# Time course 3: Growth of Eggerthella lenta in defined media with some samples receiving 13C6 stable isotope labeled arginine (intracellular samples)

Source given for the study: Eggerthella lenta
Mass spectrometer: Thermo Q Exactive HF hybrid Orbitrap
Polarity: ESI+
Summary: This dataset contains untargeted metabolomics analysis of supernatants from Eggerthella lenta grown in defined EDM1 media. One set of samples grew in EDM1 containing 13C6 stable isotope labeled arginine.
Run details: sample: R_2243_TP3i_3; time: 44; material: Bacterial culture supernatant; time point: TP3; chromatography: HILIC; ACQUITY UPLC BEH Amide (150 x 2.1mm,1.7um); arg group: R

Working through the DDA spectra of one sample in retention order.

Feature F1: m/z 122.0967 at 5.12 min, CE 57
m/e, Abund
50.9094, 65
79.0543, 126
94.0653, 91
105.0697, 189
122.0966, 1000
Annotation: C8H12N+; most likely C8H11N as [M+H]+. No structure assigned. Estimated probability 0.97.
Structure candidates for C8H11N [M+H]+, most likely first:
  0.32 Phenethylamine, NCCc1ccccc1
  0.05 2-Ethylaniline, CCc1ccccc1N
  0.04 4-ethylaniline, CCc1ccc(N)cc1
  0.59 none of these
Peaks:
  79.0543: C6H7+ (loss of C2H5N)
  94.0653: C6H8N+ (loss of C2H4)
  105.0697: C8H9+ (loss of NH3)
  122.0966: C8H12N+ precursor

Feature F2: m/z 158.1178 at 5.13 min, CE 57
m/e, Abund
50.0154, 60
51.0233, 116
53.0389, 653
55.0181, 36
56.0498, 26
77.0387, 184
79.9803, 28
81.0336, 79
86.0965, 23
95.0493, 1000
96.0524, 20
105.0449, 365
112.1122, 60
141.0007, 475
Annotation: Ion formula C8H16NO2+; adduct and structure open. Estimated probability 0.98.
Peaks:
  51.0233: C4H3+
  53.0389: C4H5+
  77.0387: C6H5+ (loss of C2H11NO2)
  81.0336: C5H5O+ (loss of C3H11NO)
  95.0493: C6H7O+ (loss of C2H9NO)
  112.1122: C7H14N+ (loss of CH2O2)

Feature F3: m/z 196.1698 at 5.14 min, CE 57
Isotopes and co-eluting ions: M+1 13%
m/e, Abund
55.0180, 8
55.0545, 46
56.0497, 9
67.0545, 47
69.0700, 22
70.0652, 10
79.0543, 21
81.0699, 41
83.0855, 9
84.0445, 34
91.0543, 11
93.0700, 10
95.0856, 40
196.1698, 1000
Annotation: C12H22NO+; most likely C12H21NO as [M+H]+. No structure assigned. Estimated probability 0.75.
Structure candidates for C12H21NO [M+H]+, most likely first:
  0.16 5-[(E)-oct-1-enyl]pyrrolidin-2-one, CCCCCCC=CC1CCC(=O)N1
  0.84 none of these
Peaks:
  55.0180: C3H3O+
  55.0545: C4H7+
  56.0497: C3H6N+
  67.0545: C5H7+
  69.0700: C5H9+
  70.0652: C4H8N+
  79.0543: C6H7+
  81.0699: C6H9+
  83.0855: C6H11+
  84.0445: C4H6NO+
  91.0543: C7H7+
  93.0700: C7H9+
  95.0856: C7H11+
  196.1698: C12H22NO+ precursor

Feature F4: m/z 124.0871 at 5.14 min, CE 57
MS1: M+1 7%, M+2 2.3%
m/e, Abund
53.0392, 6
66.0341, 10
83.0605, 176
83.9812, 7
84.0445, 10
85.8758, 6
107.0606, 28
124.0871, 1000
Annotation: Ion formula C6H10N3+; adduct and structure open. Estimated probability 1.00.
Peaks:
  66.0341: C4H4N+ (loss of C2H6N2)
  83.0605: C4H7N2+ (loss of C2H3N)
  107.0606: C6H7N2+ (loss of NH3)
  124.0871: C6H10N3+ precursor

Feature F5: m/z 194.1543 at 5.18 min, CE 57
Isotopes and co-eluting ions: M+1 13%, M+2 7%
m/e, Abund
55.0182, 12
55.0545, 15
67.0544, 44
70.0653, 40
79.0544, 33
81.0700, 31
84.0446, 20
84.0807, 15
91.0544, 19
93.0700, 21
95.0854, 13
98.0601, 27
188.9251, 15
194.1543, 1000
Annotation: C12H20NO+; most likely C12H19NO as [M+H]+. No structure assigned. Estimated probability 0.86.
Structure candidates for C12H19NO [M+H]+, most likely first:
  0.15 1-azatricyclo[7.3.1.05,13]tridecan-2-one, O=C1CCC2CCCC3CCCN1C32
  0.06 4-methyl-9-azatricyclo[7.3.0.03,5]dodecan-8-one, CC1C2CCC(=O)N3CCCC3CC12
  0.05 C=CCC1CCCC(=O)N2CCCC12
  0.74 none of these
Peaks:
  55.0182: C3H3O+
  55.0545: C4H7+
  67.0544: C5H7+
  70.0653: C4H8N+
  79.0544: C6H7+
  81.0700: C6H9+
  84.0446: C4H6NO+
  84.0807: C5H10N+
  91.0544: C7H7+
  93.0700: C7H9+
  95.0854: C7H11+ (loss of C5H9NO)
  98.0601: C5H8NO+ (loss of C7H12)
  194.1543: C12H20NO+ precursor

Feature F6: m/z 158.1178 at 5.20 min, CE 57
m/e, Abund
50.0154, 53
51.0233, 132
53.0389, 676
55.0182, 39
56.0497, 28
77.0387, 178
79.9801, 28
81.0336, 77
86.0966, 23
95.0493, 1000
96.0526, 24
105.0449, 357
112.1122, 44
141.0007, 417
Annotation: Ion formula C8H16NO2+; adduct and structure open. Estimated probability 0.98.
Peaks:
  51.0233: C4H3+
  53.0389: C4H5+
  77.0387: C6H5+ (loss of C2H11NO2)
  81.0336: C5H5O+ (loss of C3H11NO)
  95.0493: C6H7O+ (loss of C2H9NO)
  112.1122: C7H14N+ (loss of CH2O2)

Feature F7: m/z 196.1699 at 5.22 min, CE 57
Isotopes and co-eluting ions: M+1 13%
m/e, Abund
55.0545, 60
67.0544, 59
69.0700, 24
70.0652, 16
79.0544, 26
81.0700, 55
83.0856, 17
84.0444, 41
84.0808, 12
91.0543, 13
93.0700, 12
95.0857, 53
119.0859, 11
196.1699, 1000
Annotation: C12H22NO+; most likely C12H21NO as [M+H]+. No structure assigned. Estimated probability 0.74.
Structure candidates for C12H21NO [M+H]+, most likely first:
  0.16 5-[(E)-oct-1-enyl]pyrrolidin-2-one, CCCCCCC=CC1CCC(=O)N1
  0.84 none of these
Peaks:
  55.0545: C4H7+
  67.0544: C5H7+
  69.0700: C5H9+
  70.0652: C4H8N+
  79.0544: C6H7+
  81.0700: C6H9+
  83.0856: C6H11+
  84.0444: C4H6NO+
  84.0808: C5H10N+
  91.0543: C7H7+
  93.0700: C7H9+
  95.0857: C7H11+
  119.0859: C9H11+ (loss of C3H11NO)
  196.1699: C12H22NO+ precursor

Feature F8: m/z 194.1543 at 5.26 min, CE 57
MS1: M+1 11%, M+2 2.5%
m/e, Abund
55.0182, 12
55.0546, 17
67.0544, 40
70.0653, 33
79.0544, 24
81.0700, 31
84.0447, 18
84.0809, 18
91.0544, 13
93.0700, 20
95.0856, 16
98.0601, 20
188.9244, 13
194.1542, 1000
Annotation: C12H20NO+; most likely C12H19NO as [M+H]+. No structure assigned. Estimated probability 0.86.
Structure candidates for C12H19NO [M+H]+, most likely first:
  0.15 1-azatricyclo[7.3.1.05,13]tridecan-2-one, O=C1CCC2CCCC3CCCN1C32
  0.06 4-methyl-9-azatricyclo[7.3.0.03,5]dodecan-8-one, CC1C2CCC(=O)N3CCCC3CC12
  0.05 C=CCC1CCCC(=O)N2CCCC12
  0.74 none of these
Peaks:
  55.0182: C3H3O+
  55.0546: C4H7+
  67.0544: C5H7+
  70.0653: C4H8N+
  79.0544: C6H7+
  81.0700: C6H9+
  84.0447: C4H6NO+
  84.0809: C5H10N+
  91.0544: C7H7+
  93.0700: C7H9+
  95.0856: C7H11+ (loss of C5H9NO)
  98.0601: C5H8NO+ (loss of C7H12)
  194.1542: C12H20NO+ precursor

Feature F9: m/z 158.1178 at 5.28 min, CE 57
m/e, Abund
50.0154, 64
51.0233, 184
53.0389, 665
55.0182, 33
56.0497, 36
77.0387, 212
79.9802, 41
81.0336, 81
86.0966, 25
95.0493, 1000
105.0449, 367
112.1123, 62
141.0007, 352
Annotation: Ion formula C8H16NO2+; adduct and structure open. Estimated probability 0.98.
Peaks:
  51.0233: C4H3+
  53.0389: C4H5+
  77.0387: C6H5+ (loss of C2H11NO2)
  81.0336: C5H5O+ (loss of C3H11NO)
  95.0493: C6H7O+ (loss of C2H9NO)
  112.1123: C7H14N+ (loss of CH2O2)

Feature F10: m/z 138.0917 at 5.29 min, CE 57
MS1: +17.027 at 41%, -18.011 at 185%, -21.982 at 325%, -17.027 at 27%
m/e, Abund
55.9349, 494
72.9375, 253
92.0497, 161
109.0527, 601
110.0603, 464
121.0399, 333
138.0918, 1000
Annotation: C8H12NO+; most likely C8H11NO as [M+H]+. No structure assigned. Estimated probability 0.97.
Peaks:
  92.0497: C6H6N+ (loss of C2H6O)
  109.0527: C6H7NO+•
  110.0603: C6H8NO+ (loss of C2H4)
  138.0918: C8H12NO+ precursor

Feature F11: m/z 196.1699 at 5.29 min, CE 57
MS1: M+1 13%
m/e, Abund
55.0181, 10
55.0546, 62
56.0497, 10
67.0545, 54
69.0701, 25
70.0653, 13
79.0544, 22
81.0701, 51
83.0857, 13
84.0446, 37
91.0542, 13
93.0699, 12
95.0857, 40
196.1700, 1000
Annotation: C12H22NO+; most likely C12H21NO as [M+H]+. No structure assigned. Estimated probability 0.75.
Structure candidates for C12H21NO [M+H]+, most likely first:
  0.16 5-[(E)-oct-1-enyl]pyrrolidin-2-one, CCCCCCC=CC1CCC(=O)N1
  0.84 none of these
Peaks:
  55.0181: C3H3O+
  55.0546: C4H7+
  56.0497: C3H6N+
  67.0545: C5H7+
  69.0701: C5H9+
  70.0653: C4H8N+
  79.0544: C6H7+
  81.0701: C6H9+
  83.0857: C6H11+
  84.0446: C4H6NO+
  91.0542: C7H7+
  93.0699: C7H9+
  95.0857: C7H11+
  196.1700: C12H22NO+ precursor

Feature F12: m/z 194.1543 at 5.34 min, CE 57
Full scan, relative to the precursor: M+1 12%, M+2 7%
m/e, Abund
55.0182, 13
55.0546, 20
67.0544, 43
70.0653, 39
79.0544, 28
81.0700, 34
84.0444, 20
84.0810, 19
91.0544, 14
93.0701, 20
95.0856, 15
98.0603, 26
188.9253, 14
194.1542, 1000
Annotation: C12H20NO+; most likely C12H19NO as [M+H]+. No structure assigned. Estimated probability 0.86.
Structure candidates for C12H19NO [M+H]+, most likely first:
  0.15 1-azatricyclo[7.3.1.05,13]tridecan-2-one, O=C1CCC2CCCC3CCCN1C32
  0.06 4-methyl-9-azatricyclo[7.3.0.03,5]dodecan-8-one, CC1C2CCC(=O)N3CCCC3CC12
  0.05 C=CCC1CCCC(=O)N2CCCC12
  0.74 none of these
Peaks:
  55.0182: C3H3O+
  55.0546: C4H7+
  67.0544: C5H7+
  70.0653: C4H8N+
  79.0544: C6H7+
  81.0700: C6H9+
  84.0444: C4H6NO+
  84.0810: C5H10N+
  91.0544: C7H7+
  93.0701: C7H9+
  95.0856: C7H11+ (loss of C5H9NO)
  98.0603: C5H8NO+ (loss of C7H12)
  194.1542: C12H20NO+ precursor

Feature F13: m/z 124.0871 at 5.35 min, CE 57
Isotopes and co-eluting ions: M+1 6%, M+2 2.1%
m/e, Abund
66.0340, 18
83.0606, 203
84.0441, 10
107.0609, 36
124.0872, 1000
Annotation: Ion formula C6H10N3+; adduct and structure open. Estimated probability 1.00.
Peaks:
  66.0340: C4H4N+ (loss of C2H6N2)
  83.0606: C4H7N2+ (loss of C2H3N)
  107.0609: C6H7N2+ (loss of NH3)
  124.0872: C6H10N3+ precursor

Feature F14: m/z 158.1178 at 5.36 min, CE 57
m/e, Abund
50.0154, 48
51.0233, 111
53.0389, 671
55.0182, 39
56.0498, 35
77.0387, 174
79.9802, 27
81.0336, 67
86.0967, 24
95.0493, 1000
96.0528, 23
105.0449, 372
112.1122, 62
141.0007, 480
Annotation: Ion formula C8H16NO2+; adduct and structure open. Estimated probability 0.98.
Peaks:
  51.0233: C4H3+
  53.0389: C4H5+
  77.0387: C6H5+ (loss of C2H11NO2)
  81.0336: C5H5O+ (loss of C3H11NO)
  95.0493: C6H7O+ (loss of C2H9NO)
  112.1122: C7H14N+ (loss of CH2O2)

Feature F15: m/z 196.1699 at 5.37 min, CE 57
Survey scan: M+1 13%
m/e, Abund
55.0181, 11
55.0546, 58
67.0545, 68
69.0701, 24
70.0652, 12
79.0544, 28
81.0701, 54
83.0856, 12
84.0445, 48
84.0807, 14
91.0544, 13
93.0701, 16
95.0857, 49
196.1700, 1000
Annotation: C12H22NO+; most likely C12H21NO as [M+H]+. No structure assigned. Estimated probability 0.74.
Structure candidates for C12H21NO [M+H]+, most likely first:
  0.16 5-[(E)-oct-1-enyl]pyrrolidin-2-one, CCCCCCC=CC1CCC(=O)N1
  0.84 none of these
Peaks:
  55.0181: C3H3O+
  55.0546: C4H7+
  67.0545: C5H7+
  69.0701: C5H9+
  70.0652: C4H8N+
  79.0544: C6H7+
  81.0701: C6H9+
  83.0856: C6H11+
  84.0445: C4H6NO+
  84.0807: C5H10N+
  91.0544: C7H7+
  93.0701: C7H9+
  95.0857: C7H11+
  196.1700: C12H22NO+ precursor

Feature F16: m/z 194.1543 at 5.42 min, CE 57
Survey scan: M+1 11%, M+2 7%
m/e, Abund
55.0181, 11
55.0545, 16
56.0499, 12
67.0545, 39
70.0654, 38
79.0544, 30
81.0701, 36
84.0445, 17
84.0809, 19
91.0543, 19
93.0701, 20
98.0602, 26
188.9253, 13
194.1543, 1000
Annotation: C12H20NO+; most likely C12H19NO as [M+H]+. No structure assigned. Estimated probability 0.86.
Structure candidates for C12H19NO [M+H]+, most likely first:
  0.15 1-azatricyclo[7.3.1.05,13]tridecan-2-one, O=C1CCC2CCCC3CCCN1C32
  0.06 4-methyl-9-azatricyclo[7.3.0.03,5]dodecan-8-one, CC1C2CCC(=O)N3CCCC3CC12
  0.05 C=CCC1CCCC(=O)N2CCCC12
  0.74 none of these
Peaks:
  55.0181: C3H3O+
  55.0545: C4H7+
  56.0499: C3H6N+
  67.0545: C5H7+
  70.0654: C4H8N+
  79.0544: C6H7+
  81.0701: C6H9+
  84.0445: C4H6NO+
  84.0809: C5H10N+
  91.0543: C7H7+
  93.0701: C7H9+
  98.0602: C5H8NO+ (loss of C7H12)
  194.1543: C12H20NO+ precursor

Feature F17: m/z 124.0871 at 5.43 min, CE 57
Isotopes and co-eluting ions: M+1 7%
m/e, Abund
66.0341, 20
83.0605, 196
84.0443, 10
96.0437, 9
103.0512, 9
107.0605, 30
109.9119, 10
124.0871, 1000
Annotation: Ion formula C6H10N3+; adduct and structure open. Likely class: Diazines. Estimated probability 1.00.
Peaks:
  66.0341: C4H4N+ (loss of C2H6N2)
  83.0605: C4H7N2+ (loss of C2H3N)
  107.0605: C6H7N2+ (loss of NH3)
  124.0871: C6H10N3+ precursor

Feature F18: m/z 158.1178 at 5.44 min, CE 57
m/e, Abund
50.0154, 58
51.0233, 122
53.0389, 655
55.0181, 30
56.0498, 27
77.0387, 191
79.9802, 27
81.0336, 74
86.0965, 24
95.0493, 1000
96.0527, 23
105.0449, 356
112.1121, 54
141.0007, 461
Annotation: Ion formula C8H16NO2+; adduct and structure open. Estimated probability 0.98.
Peaks:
  51.0233: C4H3+
  53.0389: C4H5+
  77.0387: C6H5+ (loss of C2H11NO2)
  81.0336: C5H5O+ (loss of C3H11NO)
  95.0493: C6H7O+ (loss of C2H9NO)
  112.1121: C7H14N+ (loss of CH2O2)

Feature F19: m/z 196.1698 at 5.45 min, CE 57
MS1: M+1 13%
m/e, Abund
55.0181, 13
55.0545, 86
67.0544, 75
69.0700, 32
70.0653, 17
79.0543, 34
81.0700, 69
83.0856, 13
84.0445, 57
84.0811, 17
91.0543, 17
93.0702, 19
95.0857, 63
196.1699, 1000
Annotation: C12H22NO+; most likely C12H21NO as [M+H]+. No structure assigned. Estimated probability 0.74.
Structure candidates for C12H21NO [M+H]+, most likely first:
  0.16 5-[(E)-oct-1-enyl]pyrrolidin-2-one, CCCCCCC=CC1CCC(=O)N1
  0.84 none of these
Peaks:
  55.0181: C3H3O+
  55.0545: C4H7+
  67.0544: C5H7+
  69.0700: C5H9+
  70.0653: C4H8N+
  79.0543: C6H7+
  81.0700: C6H9+
  83.0856: C6H11+
  84.0445: C4H6NO+
  84.0811: C5H10N+
  91.0543: C7H7+
  93.0702: C7H9+
  95.0857: C7H11+
  196.1699: C12H22NO+ precursor

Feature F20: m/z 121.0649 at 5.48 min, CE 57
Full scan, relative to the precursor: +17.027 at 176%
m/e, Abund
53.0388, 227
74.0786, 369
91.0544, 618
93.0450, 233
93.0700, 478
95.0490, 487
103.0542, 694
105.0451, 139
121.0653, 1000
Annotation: Ion formula C8H9O+; adduct and structure open. Estimated probability 1.00.
Peaks:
  53.0388: C4H5+ (loss of C4H4O)
  91.0544: C7H7+ (loss of CH2O)
  93.0700: C7H9+ (loss of CO)
  95.0490: C6H7O+ (loss of C2H2)
  103.0542: C8H7+ (loss of H2O)
  121.0653: C8H9O+ precursor

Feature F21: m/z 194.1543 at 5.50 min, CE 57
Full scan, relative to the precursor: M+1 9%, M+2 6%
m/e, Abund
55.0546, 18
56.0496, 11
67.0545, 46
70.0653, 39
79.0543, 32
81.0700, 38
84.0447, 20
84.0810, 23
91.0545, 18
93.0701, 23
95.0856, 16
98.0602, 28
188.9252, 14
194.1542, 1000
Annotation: C12H20NO+; most likely C12H19NO as [M+H]+. No structure assigned. Estimated probability 0.86.
Structure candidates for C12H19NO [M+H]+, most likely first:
  0.15 1-azatricyclo[7.3.1.05,13]tridecan-2-one, O=C1CCC2CCCC3CCCN1C32
  0.06 4-methyl-9-azatricyclo[7.3.0.03,5]dodecan-8-one, CC1C2CCC(=O)N3CCCC3CC12
  0.05 C=CCC1CCCC(=O)N2CCCC12
  0.74 none of these
Peaks:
  55.0546: C4H7+
  56.0496: C3H6N+
  67.0545: C5H7+
  70.0653: C4H8N+
  79.0543: C6H7+
  81.0700: C6H9+
  84.0447: C4H6NO+
  84.0810: C5H10N+
  91.0545: C7H7+
  93.0701: C7H9+
  95.0856: C7H11+ (loss of C5H9NO)
  98.0602: C5H8NO+ (loss of C7H12)
  194.1542: C12H20NO+ precursor

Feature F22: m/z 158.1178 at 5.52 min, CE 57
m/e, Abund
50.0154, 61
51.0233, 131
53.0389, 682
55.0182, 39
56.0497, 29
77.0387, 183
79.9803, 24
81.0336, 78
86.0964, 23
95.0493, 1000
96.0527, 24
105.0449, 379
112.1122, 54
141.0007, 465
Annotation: Ion formula C8H16NO2+; adduct and structure open. Estimated probability 0.98.
Peaks:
  51.0233: C4H3+
  53.0389: C4H5+
  77.0387: C6H5+ (loss of C2H11NO2)
  81.0336: C5H5O+ (loss of C3H11NO)
  95.0493: C6H7O+ (loss of C2H9NO)
  112.1122: C7H14N+ (loss of CH2O2)

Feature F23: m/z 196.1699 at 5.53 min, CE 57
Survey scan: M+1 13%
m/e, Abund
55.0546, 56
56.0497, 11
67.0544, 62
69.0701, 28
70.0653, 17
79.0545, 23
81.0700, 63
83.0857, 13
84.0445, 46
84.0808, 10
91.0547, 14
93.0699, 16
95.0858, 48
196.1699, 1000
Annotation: C12H22NO+; most likely C12H21NO as [M+H]+. No structure assigned. Estimated probability 0.74.
Structure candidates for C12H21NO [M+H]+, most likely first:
  0.16 5-[(E)-oct-1-enyl]pyrrolidin-2-one, CCCCCCC=CC1CCC(=O)N1
  0.84 none of these
Peaks:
  55.0546: C4H7+
  56.0497: C3H6N+
  67.0544: C5H7+
  69.0701: C5H9+
  70.0653: C4H8N+
  79.0545: C6H7+
  81.0700: C6H9+
  83.0857: C6H11+
  84.0445: C4H6NO+
  84.0808: C5H10N+
  91.0547: C7H7+
  93.0699: C7H9+
  95.0858: C7H11+
  196.1699: C12H22NO+ precursor

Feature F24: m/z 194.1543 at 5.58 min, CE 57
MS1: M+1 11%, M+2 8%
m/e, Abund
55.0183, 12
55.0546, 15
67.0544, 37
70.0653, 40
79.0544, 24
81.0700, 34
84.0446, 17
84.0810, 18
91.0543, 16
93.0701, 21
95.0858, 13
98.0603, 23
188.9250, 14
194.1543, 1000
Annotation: C12H20NO+; most likely C12H19NO as [M+H]+. No structure assigned. Estimated probability 0.86.
Structure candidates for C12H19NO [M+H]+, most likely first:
  0.15 1-azatricyclo[7.3.1.05,13]tridecan-2-one, O=C1CCC2CCCC3CCCN1C32
  0.06 4-methyl-9-azatricyclo[7.3.0.03,5]dodecan-8-one, CC1C2CCC(=O)N3CCCC3CC12
  0.05 C=CCC1CCCC(=O)N2CCCC12
  0.74 none of these
Peaks:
  55.0183: C3H3O+
  55.0546: C4H7+
  67.0544: C5H7+
  70.0653: C4H8N+
  79.0544: C6H7+
  81.0700: C6H9+
  84.0446: C4H6NO+
  84.0810: C5H10N+
  91.0543: C7H7+
  93.0701: C7H9+
  95.0858: C7H11+ (loss of C5H9NO)
  98.0603: C5H8NO+ (loss of C7H12)
  194.1543: C12H20NO+ precursor

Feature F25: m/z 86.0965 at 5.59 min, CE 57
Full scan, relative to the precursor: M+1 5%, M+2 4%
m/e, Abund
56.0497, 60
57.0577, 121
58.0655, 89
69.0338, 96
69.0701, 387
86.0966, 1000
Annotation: Ion formula C5H12N+; adduct and structure open. Estimated probability 1.00.
Peaks:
  56.0497: C3H6N+ (loss of C2H6)
  58.0655: C3H8N+ (loss of C2H4)
  69.0701: C5H9+ (loss of NH3)
  86.0966: C5H12N+ precursor

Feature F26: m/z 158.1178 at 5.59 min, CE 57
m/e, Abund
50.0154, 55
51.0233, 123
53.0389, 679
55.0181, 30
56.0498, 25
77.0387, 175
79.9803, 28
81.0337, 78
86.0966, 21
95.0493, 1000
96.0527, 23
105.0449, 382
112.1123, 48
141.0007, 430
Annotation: Ion formula C8H16NO2+; adduct and structure open. Estimated probability 0.98.
Peaks:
  51.0233: C4H3+
  53.0389: C4H5+
  77.0387: C6H5+ (loss of C2H11NO2)
  81.0337: C5H5O+ (loss of C3H11NO)
  95.0493: C6H7O+ (loss of C2H9NO)
  112.1123: C7H14N+ (loss of CH2O2)

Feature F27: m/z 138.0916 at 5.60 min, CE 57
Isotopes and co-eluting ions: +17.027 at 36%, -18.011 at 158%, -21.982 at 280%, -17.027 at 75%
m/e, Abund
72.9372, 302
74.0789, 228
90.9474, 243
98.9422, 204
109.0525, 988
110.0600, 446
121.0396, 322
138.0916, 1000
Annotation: C8H12NO+; most likely C8H11NO as [M+H]+. No structure assigned. Estimated probability 0.91.
Structure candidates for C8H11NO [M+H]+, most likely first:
  0.21 4-(ethylamino)phenol, CCNc1ccc(O)cc1
  0.79 none of these
Peaks:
  109.0525: C6H7NO+•
  110.0600: C6H8NO+ (loss of C2H4)
  138.0916: C8H12NO+ precursor

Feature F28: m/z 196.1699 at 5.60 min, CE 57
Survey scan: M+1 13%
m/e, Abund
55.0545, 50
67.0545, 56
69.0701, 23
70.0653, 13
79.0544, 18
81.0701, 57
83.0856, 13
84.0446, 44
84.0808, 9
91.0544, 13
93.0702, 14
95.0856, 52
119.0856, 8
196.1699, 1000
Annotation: C12H22NO+; most likely C12H21NO as [M+H]+. No structure assigned. Estimated probability 0.74.
Structure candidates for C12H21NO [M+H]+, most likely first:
  0.16 5-[(E)-oct-1-enyl]pyrrolidin-2-one, CCCCCCC=CC1CCC(=O)N1
  0.84 none of these
Peaks:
  55.0545: C4H7+
  67.0545: C5H7+
  69.0701: C5H9+
  70.0653: C4H8N+
  79.0544: C6H7+
  81.0701: C6H9+
  83.0856: C6H11+
  84.0446: C4H6NO+
  84.0808: C5H10N+
  91.0544: C7H7+
  93.0702: C7H9+
  95.0856: C7H11+
  119.0856: C9H11+ (loss of C3H11NO)
  196.1699: C12H22NO+ precursor

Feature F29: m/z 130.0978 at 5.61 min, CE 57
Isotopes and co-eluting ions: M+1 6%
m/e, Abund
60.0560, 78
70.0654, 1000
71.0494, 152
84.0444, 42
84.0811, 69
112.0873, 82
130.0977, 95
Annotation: C5H12N3O+; most likely C5H11N3O as [M+H]+. No structure assigned. Estimated probability 0.88.
Structure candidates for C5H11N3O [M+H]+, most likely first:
  0.26 4-guanidinobutanal, N=C(N)NCCCC=O
  0.15 2-hydroxypyrrolidine-1-carboximidamide, N=C(N)N1CCCC1O
  0.59 none of these
Peaks:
  70.0654: C4H8N+ (loss of CH4N2O)
  71.0494: C4H7O+ (loss of CH5N3)
  84.0444: C4H6NO+ (loss of CH6N2)
  112.0873: C5H10N3+ (loss of H2O)
  130.0977: C5H12N3O+ precursor

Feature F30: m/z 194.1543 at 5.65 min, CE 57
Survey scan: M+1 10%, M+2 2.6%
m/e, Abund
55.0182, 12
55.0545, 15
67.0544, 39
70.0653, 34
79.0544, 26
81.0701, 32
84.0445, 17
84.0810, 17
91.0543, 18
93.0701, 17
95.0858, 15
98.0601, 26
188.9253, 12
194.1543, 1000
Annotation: C12H20NO+; most likely C12H19NO as [M+H]+. No structure assigned. Estimated probability 0.86.
Structure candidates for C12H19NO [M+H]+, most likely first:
  0.15 1-azatricyclo[7.3.1.05,13]tridecan-2-one, O=C1CCC2CCCC3CCCN1C32
  0.06 4-methyl-9-azatricyclo[7.3.0.03,5]dodecan-8-one, CC1C2CCC(=O)N3CCCC3CC12
  0.05 C=CCC1CCCC(=O)N2CCCC12
  0.74 none of these
Peaks:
  55.0182: C3H3O+
  55.0545: C4H7+
  67.0544: C5H7+
  70.0653: C4H8N+
  79.0544: C6H7+
  81.0701: C6H9+
  84.0445: C4H6NO+
  84.0810: C5H10N+
  91.0543: C7H7+
  93.0701: C7H9+
  95.0858: C7H11+ (loss of C5H9NO)
  98.0601: C5H8NO+ (loss of C7H12)
  194.1543: C12H20NO+ precursor

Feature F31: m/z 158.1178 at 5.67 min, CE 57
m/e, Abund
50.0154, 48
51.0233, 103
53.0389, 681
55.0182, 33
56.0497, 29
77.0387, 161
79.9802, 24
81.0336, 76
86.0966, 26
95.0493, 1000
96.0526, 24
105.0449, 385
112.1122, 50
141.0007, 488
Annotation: Ion formula C8H16NO2+; adduct and structure open. Estimated probability 0.98.
Peaks:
  51.0233: C4H3+
  53.0389: C4H5+
  77.0387: C6H5+ (loss of C2H11NO2)
  81.0336: C5H5O+ (loss of C3H11NO)
  95.0493: C6H7O+ (loss of C2H9NO)
  112.1122: C7H14N+ (loss of CH2O2)

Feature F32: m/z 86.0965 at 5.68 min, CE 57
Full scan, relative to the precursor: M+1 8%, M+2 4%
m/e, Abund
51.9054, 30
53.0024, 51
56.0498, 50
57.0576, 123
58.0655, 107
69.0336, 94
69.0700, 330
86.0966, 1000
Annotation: Ion formula C5H12N+; adduct and structure open. Estimated probability 1.00.
Peaks:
  56.0498: C3H6N+ (loss of C2H6)
  58.0655: C3H8N+ (loss of C2H4)
  69.0700: C5H9+ (loss of NH3)
  86.0966: C5H12N+ precursor

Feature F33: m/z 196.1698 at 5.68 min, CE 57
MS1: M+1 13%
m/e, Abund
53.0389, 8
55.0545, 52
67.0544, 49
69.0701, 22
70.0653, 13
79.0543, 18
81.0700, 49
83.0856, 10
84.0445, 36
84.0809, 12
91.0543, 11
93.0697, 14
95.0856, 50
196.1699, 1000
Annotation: C12H22NO+; most likely C12H21NO as [M+H]+. No structure assigned. Estimated probability 0.75.
Structure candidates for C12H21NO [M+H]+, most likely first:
  0.16 5-[(E)-oct-1-enyl]pyrrolidin-2-one, CCCCCCC=CC1CCC(=O)N1
  0.84 none of these
Peaks:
  53.0389: C4H5+
  55.0545: C4H7+
  67.0544: C5H7+
  69.0701: C5H9+
  70.0653: C4H8N+
  79.0543: C6H7+
  81.0700: C6H9+
  83.0856: C6H11+
  84.0445: C4H6NO+
  84.0809: C5H10N+
  91.0543: C7H7+
  93.0697: C7H9+
  95.0856: C7H11+
  196.1699: C12H22NO+ precursor
